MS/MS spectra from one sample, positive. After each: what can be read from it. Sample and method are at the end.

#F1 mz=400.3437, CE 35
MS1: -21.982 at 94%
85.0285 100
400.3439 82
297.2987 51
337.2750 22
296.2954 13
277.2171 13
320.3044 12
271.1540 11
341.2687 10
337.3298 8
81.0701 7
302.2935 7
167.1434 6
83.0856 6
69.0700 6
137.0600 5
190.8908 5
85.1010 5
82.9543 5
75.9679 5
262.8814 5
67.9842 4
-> Composition C23H46NO4+; not identified further. Class: Fatty Acyls. tR 2.4 min.
Peak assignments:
- 400.3439: precursor
- 341.2687: C20H37O4+ loss of C3H9N
- 337.2750: C21H37O3+ loss of C2H9NO
- 296.2954: C19H38NO+
- 167.1434: C11H19O+
- 137.0600: C8H9O2+
- 85.1010: C6H13+
- 85.0285: C4H5O2+
- 83.0856: C6H11+
- 81.0701: C6H9+
- 69.0700: C5H9+

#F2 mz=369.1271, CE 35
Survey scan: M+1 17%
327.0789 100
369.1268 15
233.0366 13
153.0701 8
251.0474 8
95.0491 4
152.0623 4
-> Composition C21H22O4P+; not identified further. Class: Organic phosphoric acids and derivatives. tR 2.2 min.
Peak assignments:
- 369.1268: precursor
- 327.0789: C18H16O4P+ loss of C3H6
- 251.0474: C12H12O4P+
- 233.0366: C12H10O3P+
- 153.0701: C12H9+
- 95.0491: C6H7O+

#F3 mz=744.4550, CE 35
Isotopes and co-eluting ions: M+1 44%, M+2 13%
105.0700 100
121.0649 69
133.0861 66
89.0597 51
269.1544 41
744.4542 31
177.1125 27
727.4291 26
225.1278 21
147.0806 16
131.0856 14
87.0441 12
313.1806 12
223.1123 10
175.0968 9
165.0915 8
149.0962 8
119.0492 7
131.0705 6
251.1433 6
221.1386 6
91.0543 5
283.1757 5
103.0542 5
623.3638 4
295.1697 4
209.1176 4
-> Likely formula C38H62O13 ([M+NH4]+, ion C38H66NO13+). tR 1.8 min.
Peak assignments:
- 744.4542: precursor
- 727.4291: C38H63O13+ loss of NH3
- 623.3638: C30H55O13+
- 313.1806: C20H25O3+
- 295.1697: C20H23O2+
- 283.1757: C12H27O7+
- 269.1544: C18H21O2+
- 251.1433: C18H19O+
- 225.1278: C16H17O+
- 223.1123: C16H15O+
- 221.1386: C10H21O5+
- 209.1176: C12H17O3+
- 177.1125: C8H17O4+
- 175.0968: C8H15O4+
- 165.0915: C10H13O2+
- 149.0962: C10H13O+
- 147.0806: C10H11O+
- 133.0861: C6H13O3+
- 131.0856: C10H11+
- 131.0705: C6H11O3+
- 121.0649: C8H9O+
- 119.0492: C8H7O+
- 105.0700: C8H9+
- 103.0542: C8H7+
- 91.0543: C7H7+
- 89.0597: C4H9O2+
- 87.0441: C4H7O2+

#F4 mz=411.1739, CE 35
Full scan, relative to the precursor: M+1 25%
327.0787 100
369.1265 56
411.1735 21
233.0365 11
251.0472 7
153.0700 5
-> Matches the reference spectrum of Bis(2-isopropylphenyl) phenyl phosphate. Formula C24H27O4P, ion [M+H]+, structure c1cccc(OP(=O)(Oc2ccccc2C(C)C)Oc2ccccc2C(C)C)c1. tR 2.6 min.
Peak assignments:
- 411.1735: precursor
- 369.1265: C21H22O4P+ loss of C3H6
- 327.0787: C18H16O4P+ loss of C6H12
- 251.0472: C12H12O4P+
- 233.0365: C12H10O3P+
- 153.0700: C12H9+

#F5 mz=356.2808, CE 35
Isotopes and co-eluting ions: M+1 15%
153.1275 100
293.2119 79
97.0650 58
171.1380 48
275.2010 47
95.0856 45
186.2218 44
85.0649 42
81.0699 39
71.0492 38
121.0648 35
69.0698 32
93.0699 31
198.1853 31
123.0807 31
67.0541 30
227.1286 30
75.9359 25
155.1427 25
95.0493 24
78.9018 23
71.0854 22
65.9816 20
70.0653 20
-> Best ion formula, uncertain: C20H38NO4+. tR 2.0 min.
Peak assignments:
- 293.2119: C18H29O3+ loss of C2H9NO
- 275.2010: C18H27O2+ loss of C2H11NO2
- 227.1286: C12H19O4+
- 198.1853: C12H24NO+
- 186.2218: C12H28N+
- 171.1380: C10H19O2+
- 155.1427: C10H19O+
- 153.1275: C10H17O+
- 123.0807: C8H11O+
- 121.0648: C8H9O+
- 97.0650: C6H9O+
- 95.0856: C7H11+
- 95.0493: C6H7O+
- 93.0699: C7H9+
- 85.0649: C5H9O+
- 81.0699: C6H9+
- 71.0854: C5H11+
- 71.0492: C4H7O+
- 70.0653: C4H8N+
- 69.0698: C5H9+
- 67.0541: C5H7+

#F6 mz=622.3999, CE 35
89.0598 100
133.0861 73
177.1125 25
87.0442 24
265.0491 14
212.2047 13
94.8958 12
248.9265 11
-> Likely formula C27H56O14 ([M+NH4]+, ion C27H60NO14+). Class: Organooxygen compounds. tR 0.8 min.
Peak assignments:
- 177.1125: C8H17O4+
- 133.0861: C6H13O3+
- 89.0598: C4H9O2+
- 87.0442: C4H7O2+
Possible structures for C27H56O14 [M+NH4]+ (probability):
- 30% COCCOCCOCCOCCOCCOCCOCCOCCOCCOCCOCCOCCOCCO
- 4% CC(O)COCCOCCOCCOCCOCCOCCOCCOCCOCCOCCOCCOCCO (in silico)
- 66% none of these

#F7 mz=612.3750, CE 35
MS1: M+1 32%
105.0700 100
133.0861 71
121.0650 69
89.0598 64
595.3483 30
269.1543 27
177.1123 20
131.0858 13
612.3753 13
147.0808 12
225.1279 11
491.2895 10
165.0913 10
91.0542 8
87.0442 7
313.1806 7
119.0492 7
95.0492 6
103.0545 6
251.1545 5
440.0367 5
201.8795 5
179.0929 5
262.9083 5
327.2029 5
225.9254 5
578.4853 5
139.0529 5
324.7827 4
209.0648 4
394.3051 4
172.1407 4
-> Likely formula C32H50O10 ([M+NH4]+, ion C32H54NO10+). tR 1.9 min.
Peak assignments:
- 612.3753: precursor
- 595.3483: C32H51O10+ loss of NH3
- 491.2895: C27H41NO7+•
- 327.2029: C14H31O8+
- 313.1806: C20H25O3+
- 269.1543: C18H21O2+
- 225.1279: C16H17O+
- 209.0648: C7H13O7+
- 177.1123: C8H17O4+
- 165.0913: C10H13O2+
- 147.0808: C10H11O+
- 133.0861: C6H13O3+
- 131.0858: C10H11+
- 121.0650: C8H9O+
- 119.0492: C8H7O+
- 105.0700: C8H9+
- 103.0545: C8H7+
- 95.0492: C6H7O+
- 91.0542: C7H7+
- 89.0598: C4H9O2+
- 87.0442: C4H7O2+
Possible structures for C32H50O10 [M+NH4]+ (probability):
- 9% CC(c1ccccc1)c1ccc(OCCOCCOCCOCCOCCOCCOCCOCCOCCO)cc1 (in silico)
- 3% OCCOCCOCCOCCOCCOCCOCCOCCOCCOc1ccccc1CCc1ccccc1 (in silico)
- 88% none of these

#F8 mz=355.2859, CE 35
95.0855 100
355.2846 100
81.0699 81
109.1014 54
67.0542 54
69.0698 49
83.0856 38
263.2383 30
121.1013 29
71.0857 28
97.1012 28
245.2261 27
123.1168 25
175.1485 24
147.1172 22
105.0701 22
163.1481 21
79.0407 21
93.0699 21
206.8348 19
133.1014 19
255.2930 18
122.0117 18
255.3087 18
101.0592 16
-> Composition C21H39O4+; not identified further. Class: Fatty Acyls. Possibly formed in the source. tR 2.3 min.
Peak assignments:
- 355.2846: precursor
- 263.2383: C18H31O+ loss of C3H8O3
- 245.2261: C18H29+
- 175.1485: C13H19+
- 163.1481: C12H19+
- 147.1172: C11H15+
- 133.1014: C10H13+
- 123.1168: C9H15+
- 109.1014: C8H13+
- 105.0701: C8H9+
- 101.0592: C5H9O2+
- 97.1012: C7H13+
- 95.0855: C7H11+
- 93.0699: C7H9+
- 83.0856: C6H11+
- 81.0699: C6H9+
- 71.0857: C5H11+
- 69.0698: C5H9+
- 67.0542: C5H7+

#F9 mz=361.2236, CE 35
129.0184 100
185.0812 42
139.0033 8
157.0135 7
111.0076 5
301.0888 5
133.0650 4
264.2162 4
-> Putatively Tributyl citrate (C18H32O7, [M+H]+): CCCCOC(=O)CC(O)(CC(=O)OCCCC)C(=O)OCCCC Regioisomers cannot be ruled out by MS2. (Carboxylic acids and derivatives). tR 2.3 min.
Peak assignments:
- 185.0812: C9H13O4+
- 157.0135: C6H5O5+
- 129.0184: C5H5O4+
- 111.0076: C5H3O3+

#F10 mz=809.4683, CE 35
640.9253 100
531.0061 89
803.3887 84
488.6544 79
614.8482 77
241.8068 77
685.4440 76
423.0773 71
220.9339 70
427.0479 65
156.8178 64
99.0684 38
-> No confident match or formula. tR 1.0 min.

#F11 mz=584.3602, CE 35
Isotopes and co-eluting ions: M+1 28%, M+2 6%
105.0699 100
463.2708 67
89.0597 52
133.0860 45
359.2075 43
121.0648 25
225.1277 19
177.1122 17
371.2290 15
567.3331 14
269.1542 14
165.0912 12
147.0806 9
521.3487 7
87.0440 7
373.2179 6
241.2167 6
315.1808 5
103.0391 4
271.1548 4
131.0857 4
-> The ion is best explained as C34H50NO7+. tR 2.1 min.
Peak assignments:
- 567.3331: C34H47O7+ loss of NH3
- 463.2708: C26H39O7+
- 371.2290: C19H33NO6+•
- 359.2075: C18H31O7+
- 315.1808: C16H27O6+
- 271.1548: C14H23O5+
- 269.1542: C18H21O2+
- 241.2167: C15H29O2+
- 225.1277: C16H17O+
- 165.0912: C10H13O2+
- 147.0806: C10H11O+
- 131.0857: C10H11+
- 121.0648: C8H9O+
- 105.0699: C8H9+
- 103.0391: C4H7O3+
- 87.0440: C4H7O2+

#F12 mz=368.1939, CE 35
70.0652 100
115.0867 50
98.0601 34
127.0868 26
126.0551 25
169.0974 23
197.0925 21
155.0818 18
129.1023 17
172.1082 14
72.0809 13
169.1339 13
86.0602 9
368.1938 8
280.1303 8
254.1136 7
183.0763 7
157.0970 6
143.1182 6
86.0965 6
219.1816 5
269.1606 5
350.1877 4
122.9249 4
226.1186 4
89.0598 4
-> Likely formula C16H25N5O5 ([M+H]+, ion C16H26N5O5+). Class: Polypeptides. tR 1.6 min.
Peak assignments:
- 368.1938: precursor
- 280.1303: C13H18N3O4+ loss of C3H8N2O
- 269.1606: C12H21N4O3+ loss of C4H5NO2
- 254.1136: C11H16N3O4+
- 226.1186: C10H16N3O3+
- 197.0925: C9H13N2O3+
- 183.0763: C8H11N2O3+
- 172.1082: C7H14N3O2+
- 169.1339: C9H17N2O+
- 169.0974: C8H13N2O2+
- 157.0970: C7H13N2O2+
- 155.0818: C7H11N2O2+
- 143.1182: C7H15N2O+
- 129.1023: C6H13N2O+
- 127.0868: C6H11N2O+
- 126.0551: C6H8NO2+
- 115.0867: C5H11N2O+
- 98.0601: C5H8NO+
- 89.0598: C4H9O2+
- 86.0965: C5H12N+
- 86.0602: C4H8NO+
- 72.0809: C4H10N+
- 70.0652: C4H8N+
Possible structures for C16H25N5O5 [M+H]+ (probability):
- 20% CC(NC(=O)C1CCCN1C=O)C(=O)NCC(=O)N1CCCC1C(N)=O (in silico)
- 80% none of these

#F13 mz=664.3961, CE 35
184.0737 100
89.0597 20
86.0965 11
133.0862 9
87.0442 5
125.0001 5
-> phosphatidylcholine; PC 28:7; C36H58NO8P; [M+H]+. Sum composition; the individual chains are not resolved. tR 2.4 min.
Peak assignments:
- 184.0737: C5H15NO4P+
- 125.0001: C2H6O4P+
- 87.0442: C4H7O2+
- 86.0965: C5H12N+

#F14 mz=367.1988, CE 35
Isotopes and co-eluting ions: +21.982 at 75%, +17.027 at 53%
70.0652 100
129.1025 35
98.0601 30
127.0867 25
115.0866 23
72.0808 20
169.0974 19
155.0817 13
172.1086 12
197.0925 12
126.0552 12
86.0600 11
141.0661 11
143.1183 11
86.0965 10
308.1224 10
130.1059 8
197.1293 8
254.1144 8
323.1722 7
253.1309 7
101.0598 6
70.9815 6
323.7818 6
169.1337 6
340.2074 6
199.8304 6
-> Likely formula C17H26N4O5 ([M+H]+, ion C17H27N4O5+). Class: Carboxylic acids and derivatives. tR 1.7 min.
Peak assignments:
- 323.1722: C15H23N4O4+ loss of C2H4O
- 254.1144: C11H16N3O4+
- 197.1293: C10H17N2O2+
- 197.0925: C9H13N2O3+
- 172.1086: C7H14N3O2+
- 169.1337: C9H17N2O+
- 169.0974: C8H13N2O2+
- 155.0817: C7H11N2O2+
- 143.1183: C7H15N2O+
- 141.0661: C6H9N2O2+
- 129.1025: C6H13N2O+
- 127.0867: C6H11N2O+
- 126.0552: C6H8NO2+
- 115.0866: C5H11N2O+
- 101.0598: C5H9O2+
- 98.0601: C5H8NO+
- 86.0965: C5H12N+
- 86.0600: C4H8NO+
- 72.0808: C4H10N+
- 70.0652: C4H8N+

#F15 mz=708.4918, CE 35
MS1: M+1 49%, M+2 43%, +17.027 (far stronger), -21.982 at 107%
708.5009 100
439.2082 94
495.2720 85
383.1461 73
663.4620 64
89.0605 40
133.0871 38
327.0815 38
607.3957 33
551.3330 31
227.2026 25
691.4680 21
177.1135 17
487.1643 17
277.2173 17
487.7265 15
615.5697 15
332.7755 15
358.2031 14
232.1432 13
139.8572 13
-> No confident match or formula. tR 1.2 min.

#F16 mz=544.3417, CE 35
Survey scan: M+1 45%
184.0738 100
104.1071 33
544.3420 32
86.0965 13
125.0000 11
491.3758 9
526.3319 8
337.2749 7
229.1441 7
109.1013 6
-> lysophosphatidylcholine; LPC 20:4; C28H50NO7P; [M+H]+. Double-bond position and branching are not determined. tR 2.2 min.
Peak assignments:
- 544.3420: precursor
- 526.3319: C28H49NO6P+ loss of H2O
- 337.2749: C21H37O3+
- 229.1441: C12H21O4+
- 184.0738: C5H15NO4P+
- 125.0000: C2H6O4P+
- 109.1013: C8H13+
- 104.1071: C5H14NO+
- 86.0965: C5H12N+

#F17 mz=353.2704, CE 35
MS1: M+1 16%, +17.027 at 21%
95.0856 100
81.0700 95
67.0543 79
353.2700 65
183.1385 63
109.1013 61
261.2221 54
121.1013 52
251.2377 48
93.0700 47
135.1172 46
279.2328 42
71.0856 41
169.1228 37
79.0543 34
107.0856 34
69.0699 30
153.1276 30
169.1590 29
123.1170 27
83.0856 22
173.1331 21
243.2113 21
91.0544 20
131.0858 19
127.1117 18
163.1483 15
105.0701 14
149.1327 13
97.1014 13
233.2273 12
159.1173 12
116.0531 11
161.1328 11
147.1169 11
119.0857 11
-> Composition C21H37O4+; not identified further. tR 2.1 min.
Peak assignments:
- 353.2700: precursor
- 279.2328: C18H31O2+ loss of C3H6O2
- 261.2221: C18H29O+ loss of C3H8O3
- 251.2377: C17H31O+
- 243.2113: C18H27+
- 233.2273: C17H29+
- 183.1385: C11H19O2+
- 173.1331: C13H17+
- 169.1590: C11H21O+
- 169.1228: C10H17O2+
- 163.1483: C12H19+
- 161.1328: C12H17+
- 159.1173: C12H15+
- 153.1276: C10H17O+
- 149.1327: C11H17+
- 147.1169: C11H15+
- 131.0858: C10H11+
- 127.1117: C8H15O+
- 123.1170: C9H15+
- 119.0857: C9H11+
- 109.1013: C8H13+
- 107.0856: C8H11+
- 105.0701: C8H9+
- 97.1014: C7H13+
- 95.0856: C7H11+
- 93.0700: C7H9+
- 91.0544: C7H7+
- 83.0856: C6H11+
- 81.0700: C6H9+
- 79.0543: C6H7+
- 71.0856: C5H11+
- 69.0699: C5H9+
- 67.0543: C5H7+

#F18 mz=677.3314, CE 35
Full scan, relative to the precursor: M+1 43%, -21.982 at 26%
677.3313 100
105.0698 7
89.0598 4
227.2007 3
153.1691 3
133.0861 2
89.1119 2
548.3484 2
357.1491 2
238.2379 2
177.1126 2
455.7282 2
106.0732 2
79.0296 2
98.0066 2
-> Likely formula C34H54O11 ([M+K]+, ion C34H54KO11+). This ion alone may not settle the call. tR 1.9 min.
Peak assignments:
- 677.3313: precursor
- 357.1491: C24H21O3+
- 227.2007: C14H27O2+
- 177.1126: C8H17O4+
- 133.0861: C6H13O3+
- 105.0698: C8H9+
- 89.0598: C4H9O2+

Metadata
Source: Homo sapiens
Acquired on: Obitrap ID-X Tribrid
This injection: clinical group: deceased body donor; method: reversed-phase C18, positive ESI, lipidomics; material: tibial bone; time: 2-10 days (fresh, pre-placement); decomposition stage: Fresh
Dataset: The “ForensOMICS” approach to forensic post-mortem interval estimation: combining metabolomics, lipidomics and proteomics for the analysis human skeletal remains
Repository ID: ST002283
